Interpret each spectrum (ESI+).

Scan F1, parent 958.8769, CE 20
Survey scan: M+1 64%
Major (over 40%): 661.6152 [C43H81O4+], 601.5232 [C39H69O4+], 659.5939 [C43H79O4+], 958.8771 [C61H116NO6+ (precursor)], 575.4955 | Moderate (10 to 40%): 662.6396, 602.5171 [C38H68NO4+], 660.5946, 662.6097 [C42H80NO4+], 685.6226
Best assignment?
The ion is C61H116NO6+. Confidence 1.00. tR 10.3 min.

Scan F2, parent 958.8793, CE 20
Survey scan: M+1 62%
Major (over 40%): 661.6109 [C43H81O4+], 601.5123, 659.5998 [C43H79O4+] | Moderate (10 to 40%): 662.6188, 602.5236 [C39H70O4+•], 958.8804 [C61H116NO6+ (precursor)], 660.5986, 575.5005 [C37H67O4+], 659.5785, 263.2379 [C18H31O+]
What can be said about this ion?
Ion formula probably C61H116NO6+. tR 10.4 min.

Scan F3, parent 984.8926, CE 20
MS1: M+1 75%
Major (over 40%): 687.6324 [C45H83O4+], 599.5020 [C39H67O4+] | Moderate (10 to 40%): 688.6231 [C44H82NO4+], 601.5057 [C38H67NO4+•], 984.8975 [C63H118NO6+ (precursor)], 600.5051, 687.4943, 688.6525, 689.6462 [C45H85O4+], 968.8804 [C63H116O6+•]
Annotation?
The ion is C63H118NO6+. Confidence 1.00. tR 10.4 min.

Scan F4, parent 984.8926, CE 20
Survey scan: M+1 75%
Major (over 40%): 687.6234, 984.8962 [C63H118NO6+ (precursor)], 688.6330 [C45H84O4+•], 599.5014 [C39H67O4+] | Moderate (10 to 40%): 601.4938, 689.6555, 966.2418, 967.8629 [C63H115O6+ (loss of NH3)], 600.5021, 689.6221
What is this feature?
[M+NH4]+ of TG 60:4, C63H114O6 (rule-based lipid annotation). tR 10.4 min.

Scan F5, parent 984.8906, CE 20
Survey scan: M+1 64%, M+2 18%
Major (over 40%): 687.6303 [C45H83O4+], 601.5224 [C39H69O4+], 685.6122 [C45H81O4+], 688.6233 [C44H82NO4+], 686.6133 | Moderate (10 to 40%): 602.5336 [C35H72NO6+], 688.6479 [C41H86NO6+], 968.8547 | Minor (up to 10%): 523.4329, 137.1331 [C10H17+]
Which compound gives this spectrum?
The ion is C63H118NO6+. Confidence 0.99. tR 10.4 min.

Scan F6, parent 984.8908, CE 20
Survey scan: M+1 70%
Major (over 40%): 687.6280 [C45H83O4+], 601.5197 [C39H69O4+], 688.6329 [C45H84O4+•], 686.6178 [C45H82O4+•], 984.9001 [C63H118NO6+ (precursor)], 602.5242 [C39H70O4+•], 685.6021 [C44H79NO4+•] | Moderate (10 to 40%): 685.6381, 687.5263, 967.8785
What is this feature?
The ion is C63H118NO6+. Confidence 0.99. tR 10.3 min.

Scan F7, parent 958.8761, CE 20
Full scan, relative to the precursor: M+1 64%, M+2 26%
Major (over 40%): 659.5971 [C43H79O4+], 601.5254, 661.6326, 958.8854 [C61H116NO6+ (precursor)], 661.6002 [C42H79NO4+•] | Moderate (10 to 40%): 602.5234 [C39H70O4+•], 575.4977, 662.6055 [C42H80NO4+], 662.6332, 601.5026 [C38H67NO4+•]
Identity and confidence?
The ion is C61H116NO6+. Confidence 0.97. tR 10.4 min.

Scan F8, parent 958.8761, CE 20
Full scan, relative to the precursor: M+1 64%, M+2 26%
Major (over 40%): 661.6092 [C43H81O4+], 659.5938 [C43H79O4+], 601.5175 [C39H69O4+], 662.6196, 958.8821 [C61H116NO6+ (precursor)] | Moderate (10 to 40%): 602.5317 [C35H72NO6+], 575.5092, 685.6048 [C44H79NO4+•], 660.6050 [C43H80O4+•], 601.4969
What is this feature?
The ion is C61H116NO6+. Confidence 1.00. tR 10.4 min.

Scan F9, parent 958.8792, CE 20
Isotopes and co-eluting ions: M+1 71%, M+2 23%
Major (over 40%): 601.5075 [C38H67NO4+•], 659.5976 [C43H79O4+], 958.8725 [C61H116NO6+ (precursor)], 661.6052 [C42H79NO4+•], 602.5316 [C35H72NO6+] | Moderate (10 to 40%): 662.6234, 660.6048 [C43H80O4+•], 661.6335, 263.2392, 601.5471 [C39H71NO3+•]
Best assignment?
The ion is C61H116NO6+. Confidence 1.00. tR 10.4 min.

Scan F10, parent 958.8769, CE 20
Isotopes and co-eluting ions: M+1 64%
Major (over 40%): 661.6096 [C43H81O4+], 659.6038, 601.5293, 601.5021, 958.8864 [C61H116NO6+ (precursor)], 662.6046 [C42H80NO4+] | Moderate (10 to 40%): 602.5264 [C39H70O4+•], 659.5726, 575.5102, 603.5371 [C39H71O4+]
Annotation?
The ion is C61H116NO6+. Confidence 0.97. tR 10.4 min.

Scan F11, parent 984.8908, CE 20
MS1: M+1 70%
Major (over 40%): 601.5032 [C38H67NO4+•], 687.6235, 685.6124 [C45H81O4+], 601.5273, 984.8919 [C63H118NO6+ (precursor)], 602.5127 [C38H68NO4+] | Moderate (10 to 40%): 688.6324 [C45H84O4+•], 686.6266 [C41H84NO6+], 603.5345 [C39H71O4+], 686.5967
What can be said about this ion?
The ion is C63H118NO6+. Likely class: Glycerolipids. Confidence 0.97. tR 10.4 min.

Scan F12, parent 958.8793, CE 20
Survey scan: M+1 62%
Major (over 40%): 661.6130 [C43H81O4+], 601.5201 [C39H69O4+], 659.5972 [C43H79O4+], 602.5290 [C39H70O4+•] | Moderate (10 to 40%): 662.6145, 660.6047 [C43H80O4+•], 631.5628 [C41H75O4+], 575.5190, 923.8374 [C61H111O5+ (loss of H2O + NH3)], 660.5764
Identity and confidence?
[M+NH4]+ of TG 58:3, C61H112O6 (rule-based lipid annotation). tR 10.4 min.

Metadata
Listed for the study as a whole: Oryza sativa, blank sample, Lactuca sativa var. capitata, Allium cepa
Acquired on: Waters Xevo G2 Q-Tof
Run details: organism: Triticum aestivum; tissue: Endosperm; cultivar: Norin 61
Data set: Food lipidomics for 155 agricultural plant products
